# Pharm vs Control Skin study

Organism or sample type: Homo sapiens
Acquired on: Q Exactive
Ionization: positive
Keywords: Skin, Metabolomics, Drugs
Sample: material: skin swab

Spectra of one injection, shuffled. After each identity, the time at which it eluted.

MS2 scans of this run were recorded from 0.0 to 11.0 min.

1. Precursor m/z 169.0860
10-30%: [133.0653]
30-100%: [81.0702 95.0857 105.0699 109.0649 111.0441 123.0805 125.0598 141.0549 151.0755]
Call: Likely formula C9H12O3 ([M+H]+, ion C9H13O3+). Confidence 0.85. Elutes at 53 s.
Candidates for C9H12O3 [M+H]+, with the chance of each: Epoxyoxophorone, CC1(C)CC(=O)C2OC2(C)C1=O (0.17) | 3a-hydroxy-2-methyl-2,3,7,7a-tetrahydro-1-benzofuran-6-one, CC1CC2(O)C=CC(=O)CC2O1 (0.03) | none of these (0.80)
Peak assignments: 81.0702 = C6H9+ (loss of C3H4O3) | 95.0857 = C7H11+ (loss of C2H2O3) | 105.0699 = C8H9+ (loss of CH2O2 + H2O) | 109.0649 = C7H9O+ (loss of C2H4O2) | 111.0441 = C6H7O2+ (loss of C3H6O) | 123.0805 = C8H11O+ (loss of CH2O2) | 125.0598 = C7H9O2+ (loss of C2H4O) | 133.0653 = C9H9O+ (loss of 2 H2O) | 141.0549 = C7H9O3+ (loss of C2H4) | 151.0755 = C9H11O2+ (loss of H2O)

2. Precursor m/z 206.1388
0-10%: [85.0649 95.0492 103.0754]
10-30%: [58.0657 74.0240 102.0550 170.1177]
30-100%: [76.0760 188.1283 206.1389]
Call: Putatively Dexpanthenol (C9H19NO4, [M+H]+): CC(C)(CO)C(O)C(=O)NCCCO. Belongs to Lipids and lipid-like molecules > Fatty Acyls. Elutes at 27 s.
Peak assignments: 58.0657 = C3H8N+ (loss of C6H12O4) | 74.0240 = C2H4NO2+ (loss of C7H16O2) | 76.0760 = C3H10NO+ (loss of C6H10O3) | 85.0649 = C5H9O+ (loss of C4H11NO3) | 95.0492 = C6H7O+ (loss of C3H13NO3) | 102.0550 = C4H8NO2+ from *C(=O)NCCCO | 103.0754 = C5H11O2+ from *C(O)C(C)(C)CO | 170.1177 = C9H16NO2+ (loss of 2 H2O) | 188.1283 = C9H18NO3+ (loss of H2O) | 206.1389 = C9H20NO4+ (precursor)

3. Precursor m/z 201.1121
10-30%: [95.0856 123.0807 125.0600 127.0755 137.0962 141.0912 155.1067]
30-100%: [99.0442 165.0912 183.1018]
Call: Likely formula C10H16O4 ([M+H]+, ion C10H17O4+). Confidence 0.92. Elutes at 82 s.
Candidates for C10H16O4 [M+H]+, with the chance of each: 6,9-dioxo-decanoic acid, CC(=O)CCC(=O)CCCCC(=O)O (0.31) | none of these (0.69)
Peak assignments: 95.0856 = C7H11+ (loss of C3H6O4) | 99.0442 = C5H7O2+ (loss of C5H10O2) | 123.0807 = C8H11O+ (loss of C2H6O3) | 125.0600 = C7H9O2+ (loss of C3H8O2) | 127.0755 = C7H11O2+ (loss of C3H6O2) | 137.0962 = C9H13O+ (loss of CH2O2 + H2O) | 141.0912 = C8H13O2+ (loss of C2H4O2) | 155.1067 = C9H15O2+ (loss of CH2O2) | 165.0912 = C10H13O2+ (loss of 2 H2O) | 183.1018 = C10H15O3+ (loss of H2O)

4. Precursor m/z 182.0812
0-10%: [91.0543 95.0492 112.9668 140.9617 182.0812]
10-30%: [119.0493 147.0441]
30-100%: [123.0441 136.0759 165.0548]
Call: C9H11NO3, seen as [M+H]+. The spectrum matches Tyrosine, c1cc(CC(N)C(=O)O)ccc1O (MSI level 2). Compound class: Carboxylic acids and derivatives. Elutes at 17 s.
Peak assignments: 91.0543 = C7H7+ (loss of C2H5NO3) | 95.0492 = C6H7O+ (loss of C3H5NO2) | 119.0493 = C8H7O+ (loss of CH5NO2) | 123.0441 = C7H7O2+ (loss of C2H5NO) | 136.0759 = C8H10NO+ (loss of CH2O2) | 147.0441 = C9H7O2+ (loss of H2O + NH3) | 165.0548 = C9H9O3+ (loss of NH3) | 182.0812 = C9H12NO3+ (precursor)

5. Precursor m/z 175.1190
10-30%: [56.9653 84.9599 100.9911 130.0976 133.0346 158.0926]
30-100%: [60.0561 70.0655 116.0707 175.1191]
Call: [M+H]+ of C6H14N4O2. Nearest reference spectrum Arginine, N=C(N)NCCCC(N)C(=O)O; the fit is partial, so an isomer is as likely. Compound class: Carboxylic acids and derivatives. Elutes at 15 s.
Peak assignments: 70.0655 = C4H8N+ (loss of C2H7N3O2) | 116.0707 = C5H10NO2+ (loss of CH5N3) | 130.0976 = C5H12N3O+ (loss of CH3NO) | 158.0926 = C6H12N3O2+ (loss of NH3) | 175.1191 = C6H15N4O2+ (precursor)

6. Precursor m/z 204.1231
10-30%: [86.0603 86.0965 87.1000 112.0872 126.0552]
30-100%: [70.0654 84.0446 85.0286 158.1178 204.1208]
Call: Composition C9H18NO4+; not identified further. Likely class: Carboxylic acids and derivatives. Confidence 1.00. Elutes at 21 s.
Peak assignments: 70.0654 = C4H8N+ (loss of C5H10O4) | 84.0446 = C4H6NO+ (loss of C5H12O3) | 85.0286 = C4H5O2+ (loss of C5H13NO2) | 86.0603 = C4H8NO+ (loss of C5H10O3) | 86.0965 = C5H12N+ (loss of C4H6O4) | 126.0552 = C6H8NO2+ (loss of C3H10O2) | 158.1178 = C8H16NO2+ (loss of CH2O2) | 204.1208 = C9H18NO4+ (precursor)

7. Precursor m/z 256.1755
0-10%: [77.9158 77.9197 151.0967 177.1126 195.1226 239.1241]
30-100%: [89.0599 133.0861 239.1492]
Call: pentaethylene glycol, OCCOCCOCCOCCOCCO; C10H22O6, [M+NH4]+. No standard was run. Likely class: Organooxygen compounds. Confidence 0.91. Elutes at 50 s.
Candidates for C10H22O6 [M+NH4]+, with the chance of each: pentaethylene glycol, OCCOCCOCCOCCOCCO (0.91) | none of these (0.09)
Peak assignments: 89.0599 = C4H9O2+ from *CCOCCO | 133.0861 = C6H13O3+ from *CCOCCOCCO | 151.0967 = C6H15O4+ from *OCCOCCOCCO | 177.1126 = C8H17O4+ from *CCOCCOCCOCCO | 239.1492 = C10H23O6+ (loss of NH3)

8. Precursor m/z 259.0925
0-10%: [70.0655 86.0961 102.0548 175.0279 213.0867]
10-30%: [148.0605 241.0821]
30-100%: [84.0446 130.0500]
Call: Composition C10H15N2O6+; not identified further. Likely class: Carboxylic acids and derivatives. Confidence 1.00. Elutes at 22 s.
Peak assignments: 70.0655 = C4H8N+ (loss of C6H7NO6) | 84.0446 = C4H6NO+ (loss of C6H9NO5) | 86.0961 = C5H12N+ (loss of C5H3NO6) | 102.0548 = C4H8NO2+ (loss of C6H7NO4) | 130.0500 = C5H8NO3+ (loss of C5H7NO3) | 148.0605 = C5H10NO4+ (loss of C5H5NO2) | 213.0867 = C9H13N2O4+ (loss of CH2O2) | 241.0821 = C10H13N2O5+ (loss of H2O)

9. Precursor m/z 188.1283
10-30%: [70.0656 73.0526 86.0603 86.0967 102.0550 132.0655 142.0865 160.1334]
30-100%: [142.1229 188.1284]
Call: Composition C9H18NO3+; not identified further. Likely class: Carboxylic acids and derivatives. Confidence 0.99. Elutes at 27 s.
Peak assignments: 70.0656 = C4H8N+ (loss of C5H10O3) | 86.0603 = C4H8NO+ (loss of C5H10O2) | 86.0967 = C5H12N+ (loss of C4H6O3) | 102.0550 = C4H8NO2+ (loss of C5H10O) | 132.0655 = C5H10NO3+ (loss of C4H8) | 142.0865 = C7H12NO2+ (loss of C2H6O) | 142.1229 = C8H16NO+ (loss of CH2O2) | 160.1334 = C8H18NO2+ (loss of CO) | 188.1284 = C9H18NO3+ (precursor)

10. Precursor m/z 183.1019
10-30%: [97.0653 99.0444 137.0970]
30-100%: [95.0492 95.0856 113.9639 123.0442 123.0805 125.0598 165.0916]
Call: Best formula C10H14O3 as [M+H]+; not identified further. Elutes at 28 s.
Peak assignments: 95.0492 = C6H7O+ (loss of C4H8O2) | 95.0856 = C7H11+ (loss of C3H4O3) | 97.0653 = C6H9O+ (loss of C4H6O2) | 99.0444 = C5H7O2+ (loss of C5H8O) | 123.0442 = C7H7O2+ (loss of C3H8O) | 123.0805 = C8H11O+ (loss of C2H4O2) | 125.0598 = C7H9O2+ (loss of C3H6O) | 137.0970 = C9H13O+ (loss of CH2O2) | 165.0916 = C10H13O2+ (loss of H2O)

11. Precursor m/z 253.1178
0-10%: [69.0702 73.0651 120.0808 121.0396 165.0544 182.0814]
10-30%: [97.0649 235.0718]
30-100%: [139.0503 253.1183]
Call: Likely formula C12H16N2O4 ([M+H]+, ion C12H17N2O4+). Confidence 0.93. Elutes at 28 s.
Peak assignments: 69.0702 = C5H9+ (loss of C7H8N2O4) | 73.0651 = C4H9O+ (loss of C8H8N2O3) | 97.0649 = C6H9O+ (loss of C6H8N2O3) | 120.0808 = C8H10N+ (loss of C4H7NO4) | 121.0396 = C6H5N2O+ (loss of C6H12O3) | 139.0503 = C6H7N2O2+ (loss of C6H10O2) | 165.0544 = C9H9O3+ (loss of C3H8N2O) | 182.0814 = C9H12NO3+ (loss of C3H5NO) | 253.1183 = C12H17N2O4+ (precursor)

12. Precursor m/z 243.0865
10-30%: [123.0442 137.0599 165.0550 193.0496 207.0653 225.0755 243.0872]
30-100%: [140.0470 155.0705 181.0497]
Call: Likely formula C11H14O6 ([M+H]+, ion C11H15O6+). Likely class: Organooxygen compounds. Confidence 0.98. Elutes at 71 s.
Candidates for C11H14O6 [M+H]+, with the chance of each: 2,3-dihydroxy-1-(4-hydroxy-3,5-dimethoxyphenyl)propan-1-one, COc1cc(C(=O)C(O)CO)cc(OC)c1O (0.48) | methyl 2-hydroxy-2-(4-hydroxy-3,5-dimethoxyphenyl)acetate, COC(=O)C(O)c1cc(OC)c(O)c(OC)c1 (0.04) | none of these (0.48)
Peak assignments: 123.0442 = C7H7O2+ (loss of C4H8O4) | 137.0599 = C8H9O2+ (loss of C3H6O4) | 140.0470 = C7H8O3+• | 155.0705 = C8H11O3+ (loss of C3H4O3) | 165.0550 = C9H9O3+ (loss of C2H6O3) | 181.0497 = C9H9O4+ (loss of C2H6O2) | 193.0496 = C10H9O4+ (loss of CH6O2) | 207.0653 = C11H11O4+ (loss of 2 H2O) | 225.0755 = C11H13O5+ (loss of H2O) | 243.0872 = C11H15O6+ (precursor)

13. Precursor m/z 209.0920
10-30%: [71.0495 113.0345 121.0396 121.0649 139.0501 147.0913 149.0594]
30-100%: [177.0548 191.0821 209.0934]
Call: Composition C10H13N2O3+; not identified further. Confidence 1.00. Elutes at 26 s.
Peak assignments: 71.0495 = C4H7O+ (loss of C6H6N2O2) | 113.0345 = C4H5N2O2+ (loss of C6H8O) | 121.0396 = C6H5N2O+ (loss of C4H8O2) | 121.0649 = C8H9O+ (loss of C2H4N2O2) | 139.0501 = C6H7N2O2+ (loss of C4H6O) | 147.0913 = C9H11N2+ (loss of CH2O3) | 149.0594 = C9H9O2+ (loss of CH4N2O) | 191.0821 = C10H11N2O2+ (loss of H2O) | 209.0934 = C10H13N2O3+ (precursor)

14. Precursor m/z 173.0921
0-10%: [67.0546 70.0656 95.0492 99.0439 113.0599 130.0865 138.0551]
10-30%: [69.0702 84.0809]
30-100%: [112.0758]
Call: Likely formula C7H12N2O3 ([M+H]+, ion C7H13N2O3+). Confidence 0.73. Elutes at 26 s.
Peak assignments: 67.0546 = C5H7+ (loss of C2H6N2O3) | 69.0702 = C5H9+ (loss of C2H4N2O3) | 84.0809 = C5H10N+ (loss of C2H3NO3) | 95.0492 = C6H7O+ (loss of CH6N2O2) | 112.0758 = C6H10NO+ (loss of CH3NO2) | 113.0599 = C6H9O2+ (loss of CH4N2O) | 130.0865 = C6H12NO2+ (loss of HNCO)

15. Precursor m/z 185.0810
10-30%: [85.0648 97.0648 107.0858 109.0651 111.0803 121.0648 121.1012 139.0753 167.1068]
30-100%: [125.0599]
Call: Likely formula C9H12O4 ([M+H]+, ion C9H13O4+). Confidence 0.85. Elutes at 57 s.
Peak assignments: 85.0648 = C5H9O+ (loss of C4H4O3) | 97.0648 = C6H9O+ (loss of C3H4O3) | 107.0858 = C8H11+ (loss of CH2O4) | 109.0651 = C7H9O+ (loss of C2H4O3) | 111.0803 = C7H11O+ (loss of C2H2O3) | 121.0648 = C8H9O+ (loss of CH2O2 + H2O) | 125.0599 = C7H9O2+ (loss of C2H4O2) | 139.0753 = C8H11O2+ (loss of CH2O2)

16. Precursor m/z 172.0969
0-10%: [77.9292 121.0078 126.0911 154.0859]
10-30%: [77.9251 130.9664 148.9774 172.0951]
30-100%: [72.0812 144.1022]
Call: Composition C8H14NO3+; not identified further. Confidence 1.00. Elutes at 81 s.
Peak assignments: 72.0812 = C4H10N+ (loss of C4H4O3) | 126.0911 = C7H12NO+ (loss of CH2O2) | 144.1022 = C7H14NO2+ (loss of CO) | 154.0859 = C8H12NO2+ (loss of H2O) | 172.0951 = C8H14NO3+ (precursor)

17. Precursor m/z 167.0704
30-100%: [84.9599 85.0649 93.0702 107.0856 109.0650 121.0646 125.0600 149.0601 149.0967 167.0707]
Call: Composition C9H11O3+; not identified further. Confidence 1.00. Elutes at 60 s.
Peak assignments: 85.0649 = C5H9O+ (loss of C4H2O2) | 93.0702 = C7H9+ (loss of C2H2O3) | 109.0650 = C7H9O+ (loss of C2H2O2) | 121.0646 = C8H9O+ (loss of CH2O2) | 125.0600 = C7H9O2+ (loss of C2H2O) | 149.0601 = C9H9O2+ (loss of H2O) | 167.0707 = C9H11O3+ (precursor)

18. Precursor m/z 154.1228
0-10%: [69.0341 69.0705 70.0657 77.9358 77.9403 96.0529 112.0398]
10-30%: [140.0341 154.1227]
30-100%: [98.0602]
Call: Composition C9H16NO+; not identified further. Confidence 1.00. Elutes at 90 s.
Peak assignments: 69.0705 = C5H9+ (loss of C4H7NO) | 70.0657 = C4H8N+ (loss of C5H8O) | 98.0602 = C5H8NO+ (loss of C4H8) | 154.1227 = C9H16NO+ (precursor)

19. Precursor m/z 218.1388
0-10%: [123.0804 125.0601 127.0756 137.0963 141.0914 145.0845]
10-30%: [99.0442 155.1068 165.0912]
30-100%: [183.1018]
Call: Likely formula C10H16O4 ([M+NH4]+, ion C10H20NO4+). Confidence 0.99. Elutes at 91 s.
Candidates for C10H16O4 [M+NH4]+, with the chance of each: 6,9-dioxo-decanoic acid, CC(=O)CCC(=O)CCCCC(=O)O (0.22) | none of these (0.78)
Peak assignments: 99.0442 = C5H7O2+ (loss of C5H13NO2) | 123.0804 = C8H11O+ (loss of C2H9NO3) | 127.0756 = C7H11O2+ (loss of C3H9NO2) | 137.0963 = C9H13O+ (loss of CH7NO3) | 141.0914 = C8H13O2+ (loss of C2H7NO2) | 155.1068 = C9H15O2+ (loss of CH5NO2) | 165.0912 = C10H13O2+ (loss of 2 H2O + NH3) | 183.1018 = C10H15O3+ (loss of H2O + NH3)

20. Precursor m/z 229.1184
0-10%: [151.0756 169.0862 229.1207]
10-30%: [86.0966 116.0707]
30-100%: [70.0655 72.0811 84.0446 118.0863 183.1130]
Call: Likely formula C10H16N2O4 ([M+H]+, ion C10H17N2O4+). Likely class: Carboxylic acids and derivatives. Confidence 0.96. Elutes at 37 s.
Candidates for C10H16N2O4 [M+H]+, with the chance of each: Pyroglutamylvaline, CC(C)C(NC(=O)C1CCC(=O)N1)C(=O)O (0.30) | 3-(3,6-dioxo-5-propan-2-ylpiperazin-2-yl)propanoic acid, CC(C)C1NC(=O)C(CCC(=O)O)NC1=O (0.05) | none of these (0.65)
Peak assignments: 70.0655 = C4H8N+ (loss of C6H9NO4) | 72.0811 = C4H10N+ (loss of C6H7NO4) | 84.0446 = C4H6NO+ (loss of C6H11NO3) | 86.0966 = C5H12N+ (loss of C5H5NO4) | 116.0707 = C5H10NO2+ (loss of C5H7NO2) | 118.0863 = C5H12NO2+ (loss of C5H5NO2) | 151.0756 = C9H11O2+ (loss of CH6N2O2) | 169.0862 = C9H13O3+ (loss of CH4N2O) | 183.1130 = C9H15N2O2+ (loss of CH2O2) | 229.1207 = C10H17N2O4+ (precursor)

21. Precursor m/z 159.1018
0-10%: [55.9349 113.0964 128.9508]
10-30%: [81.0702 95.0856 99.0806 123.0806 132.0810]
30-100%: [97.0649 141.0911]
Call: Likely formula C8H14O3 ([M+H]+, ion C8H15O3+). Confidence 0.95. Elutes at 59 s.
Peak assignments: 81.0702 = C6H9+ (loss of C2H6O3) | 95.0856 = C7H11+ (loss of CH2O2 + H2O) | 97.0649 = C6H9O+ (loss of C2H6O2) | 99.0806 = C6H11O+ (loss of C2H4O2) | 113.0964 = C7H13O+ (loss of CH2O2) | 123.0806 = C8H11O+ (loss of 2 H2O) | 141.0911 = C8H13O2+ (loss of H2O)

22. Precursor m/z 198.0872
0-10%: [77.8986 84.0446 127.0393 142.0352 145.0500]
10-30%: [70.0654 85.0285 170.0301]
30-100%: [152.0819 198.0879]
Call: Likely formula C8H11N3O3 ([M+H]+, ion C8H12N3O3+). Likely class: Carboxylic acids and derivatives. Confidence 0.99. Elutes at 21 s.
Candidates for C8H11N3O3 [M+H]+, with the chance of each: N-Acetylhistidine, CC(=O)NC(Cc1cnc[nH]1)C(=O)O (0.45) | none of these (0.55)
Peak assignments: 70.0654 = C4H8N+ (loss of C4H4N2O3) | 84.0446 = C4H6NO+ (loss of C4H6N2O2) | 85.0285 = C4H5O2+ (loss of C4H7N3O) | 127.0393 = C6H7O3+ (loss of C2H5N3) | 152.0819 = C7H10N3O+ (loss of CH2O2) | 198.0879 = C8H12N3O3+ (precursor)

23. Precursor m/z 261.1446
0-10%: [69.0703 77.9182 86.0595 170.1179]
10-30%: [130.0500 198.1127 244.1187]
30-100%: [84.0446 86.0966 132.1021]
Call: Putatively gamma-Glutamylleucine (C11H20N2O5, [M+H]+): CC(C)CC(N=C(O)CCC(N)C(=O)O)C(=O)O Regioisomers cannot be ruled out by MS2. Class: Organic acids and derivatives > Carboxylic acids and derivatives. Elutes at 53 s.
Peak assignments: 84.0446 = C4H6NO+ (loss of C7H15NO4) | 86.0595 = C4H8NO+ (loss of C7H13NO4) | 86.0966 = C5H12N+ (loss of C6H9NO5) | 130.0500 = C5H8NO3+ (loss of C6H13NO2) | 132.1021 = C6H14NO2+ (loss of C5H7NO3) | 170.1179 = C9H16NO2+ (loss of C2H5NO3) | 198.1127 = C10H16NO3+ (loss of CH5NO2) | 244.1187 = C11H18NO5+ (loss of NH3)

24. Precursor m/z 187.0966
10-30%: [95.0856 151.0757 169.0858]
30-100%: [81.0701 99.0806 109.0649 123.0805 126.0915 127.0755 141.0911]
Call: Likely formula C9H14O4 ([M+H]+, ion C9H15O4+). Confidence 0.93. Elutes at 39 s.
Peak assignments: 81.0701 = C6H9+ (loss of C3H6O4) | 95.0856 = C7H11+ (loss of C2H4O4) | 99.0806 = C6H11O+ (loss of C3H4O3) | 109.0649 = C7H9O+ (loss of C2H6O3) | 123.0805 = C8H11O+ (loss of CH2O2 + H2O) | 127.0755 = C7H11O2+ (loss of C2H4O2) | 141.0911 = C8H13O2+ (loss of CH2O2) | 151.0757 = C9H11O2+ (loss of 2 H2O) | 169.0858 = C9H13O3+ (loss of H2O)

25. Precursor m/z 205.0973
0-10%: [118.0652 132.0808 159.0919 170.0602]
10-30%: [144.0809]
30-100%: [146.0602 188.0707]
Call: [M+H]+ of Tryptophan (C11H12N2O2); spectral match. NC(Cc1c[nH]c2ccccc12)C(=O)O The spectrum does not separate it from O=C(O)CNCc1c[nH]c2ccccc12. (Organoheterocyclic compounds / Indoles and derivatives). Elutes at 60 s.
Peak assignments: 118.0652 = C8H8N+ (loss of C3H5NO2) | 132.0808 = C9H10N+ (loss of C2H3NO2) | 144.0809 = C10H10N+ (loss of CH3NO2) | 146.0602 = C9H8NO+ (loss of C2H5NO) | 159.0919 = C10H11N2+ (loss of CH2O2) | 170.0602 = C11H8NO+ (loss of H2O + NH3) | 188.0707 = C11H10NO2+ (loss of NH3)

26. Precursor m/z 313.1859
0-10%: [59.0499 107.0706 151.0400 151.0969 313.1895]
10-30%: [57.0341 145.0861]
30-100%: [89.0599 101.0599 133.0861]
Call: Likely formula C13H28O8 ([M+H]+, ion C13H29O8+). Likely class: Glycerolipids. Confidence 0.99. Elutes at 70 s.
Candidates for C13H28O8 [M+H]+, with the chance of each: OCCOCCOCCOCC(O)COCCOCCO (in silico) (0.13) | OCCOCCOCCOCC(CO)OCCOCCO (0.08) | OCCOCCOCC(COCCO)OCCOCCO (0.04) | pentaerythritol ethoxylate (3/4 EO/OH), OCCOCC(COCCO)(COCCO)COCCO (0.03) | none of these (0.72)
Peak assignments: 57.0341 = C3H5O+ | 59.0499 = C3H7O+ | 89.0599 = C4H9O2+ | 101.0599 = C5H9O2+ | 107.0706 = C4H11O3+ | 133.0861 = C6H13O3+ (loss of C7H16O5) | 145.0861 = C7H13O3+ (loss of C6H16O5) | 151.0400 = C8H7O3+ (loss of C5H22O5) | 151.0969 = C6H15O4+ (loss of C7H14O4) | 313.1895 = C13H29O8+ (precursor)

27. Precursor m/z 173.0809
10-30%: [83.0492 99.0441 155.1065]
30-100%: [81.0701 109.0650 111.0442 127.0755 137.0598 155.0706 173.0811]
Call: Composition C8H13O4+; not identified further. Confidence 1.00. Elutes at 76 s.
Peak assignments: 81.0701 = C6H9+ (loss of C2H4O4) | 83.0492 = C5H7O+ (loss of C3H6O3) | 99.0441 = C5H7O2+ (loss of C3H6O2) | 109.0650 = C7H9O+ (loss of CH2O2 + H2O) | 111.0442 = C6H7O2+ (loss of C2H6O2) | 127.0755 = C7H11O2+ (loss of CH2O2) | 137.0598 = C8H9O2+ (loss of 2 H2O) | 155.0706 = C8H11O3+ (loss of H2O) | 173.0811 = C8H13O4+ (precursor)

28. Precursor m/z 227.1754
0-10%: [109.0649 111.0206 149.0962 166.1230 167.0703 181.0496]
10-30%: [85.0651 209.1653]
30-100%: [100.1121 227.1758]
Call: Composition C12H23N2O2+; not identified further. Confidence 0.95. Elutes at 71 s.
Peak assignments: 85.0651 = C5H9O+ (loss of C7H14N2O) | 100.1121 = C6H14N+ (loss of C6H9NO2) | 109.0649 = C7H9O+ (loss of C5H14N2O) | 149.0962 = C10H13O+ (loss of C2H10N2O) | 166.1230 = C10H16NO+ (loss of C2H7NO) | 209.1653 = C12H21N2O+ (loss of H2O) | 227.1758 = C12H23N2O2+ (precursor)

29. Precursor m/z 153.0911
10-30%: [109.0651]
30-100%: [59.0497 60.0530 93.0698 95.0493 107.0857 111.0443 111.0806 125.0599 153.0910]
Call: Composition C9H13O2+; not identified further. Confidence 1.00. Elutes at 35 s.
Peak assignments: 59.0497 = C3H7O+ (loss of C6H6O) | 93.0698 = C7H9+ (loss of C2H4O2) | 95.0493 = C6H7O+ (loss of C3H6O) | 107.0857 = C8H11+ (loss of CH2O2) | 109.0651 = C7H9O+ (loss of C2H4O) | 111.0443 = C6H7O2+ (loss of C3H6) | 111.0806 = C7H11O+ (loss of C2H2O) | 125.0599 = C7H9O2+ (loss of C2H4) | 153.0910 = C9H13O2+ (precursor)

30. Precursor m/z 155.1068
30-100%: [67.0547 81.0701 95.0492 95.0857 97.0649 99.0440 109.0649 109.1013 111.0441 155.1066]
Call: Likely formula C9H14O2 ([M+H]+, ion C9H15O2+). Confidence 0.87. Elutes at 67 s.
Peak assignments: 67.0547 = C5H7+ (loss of C4H8O2) | 81.0701 = C6H9+ (loss of C3H6O2) | 95.0492 = C6H7O+ (loss of C3H8O) | 95.0857 = C7H11+ (loss of C2H4O2) | 97.0649 = C6H9O+ (loss of C3H6O) | 99.0440 = C5H7O2+ (loss of C4H8) | 109.0649 = C7H9O+ (loss of C2H6O) | 109.1013 = C8H13+ (loss of CH2O2) | 111.0441 = C6H7O2+ (loss of C3H8) | 155.1066 = C9H15O2+ (precursor)

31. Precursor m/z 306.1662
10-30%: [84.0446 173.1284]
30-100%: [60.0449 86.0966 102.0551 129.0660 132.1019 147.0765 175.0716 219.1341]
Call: Likely formula C12H23N3O6 ([M+H]+, ion C12H24N3O6+). Likely class: Polypeptides. Confidence 1.00. Elutes at 29 s.
Candidates for C12H23N3O6 [M+H]+, with the chance of each: Ser-Ser-Leu, CC(C)CC(NC(=O)C(CO)NC(=O)C(N)CO)C(=O)O (0.49) | Ser-Ser-Ile, CCC(C)C(NC(=O)C(CO)NC(=O)C(N)CO)C(=O)O (0.10) | none of these (0.41)
Peak assignments: 60.0449 = C2H6NO+ | 84.0446 = C4H6NO+ | 86.0966 = C5H12N+ | 102.0551 = C4H8NO2+ | 129.0660 = C5H9N2O2+ (loss of C7H15NO4) | 132.1019 = C6H14NO2+ (loss of C6H10N2O4) | 147.0765 = C5H11N2O3+ (loss of C7H13NO3) | 173.1284 = C8H17N2O2+ (loss of C4H7NO4) | 175.0716 = C6H11N2O4+ (loss of C6H13NO2) | 219.1341 = C9H19N2O4+ (loss of C3H5NO2)

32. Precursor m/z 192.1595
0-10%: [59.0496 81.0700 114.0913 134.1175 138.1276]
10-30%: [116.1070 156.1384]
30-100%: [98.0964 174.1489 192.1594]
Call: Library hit: Triisopropanolamine; C9H21NO3; [M+H]+; CC(O)CN(CC(C)O)CC(C)O. Elutes at 15 s.
Peak assignments: 59.0496 = C3H7O+ (loss of C6H15NO2) | 81.0700 = C6H9+ (loss of C3H13NO3) | 98.0964 = C6H12N+ (loss of C3H10O3) | 114.0913 = C6H12NO+ (loss of C3H10O2) | 116.1070 = C6H14NO+ (loss of C3H8O2) | 138.1276 = C9H16N+ (loss of 3 H2O) | 156.1384 = C9H18NO+ (loss of 2 H2O) | 174.1489 = C9H20NO2+ (loss of H2O) | 192.1594 = C9H22NO3+ (precursor)
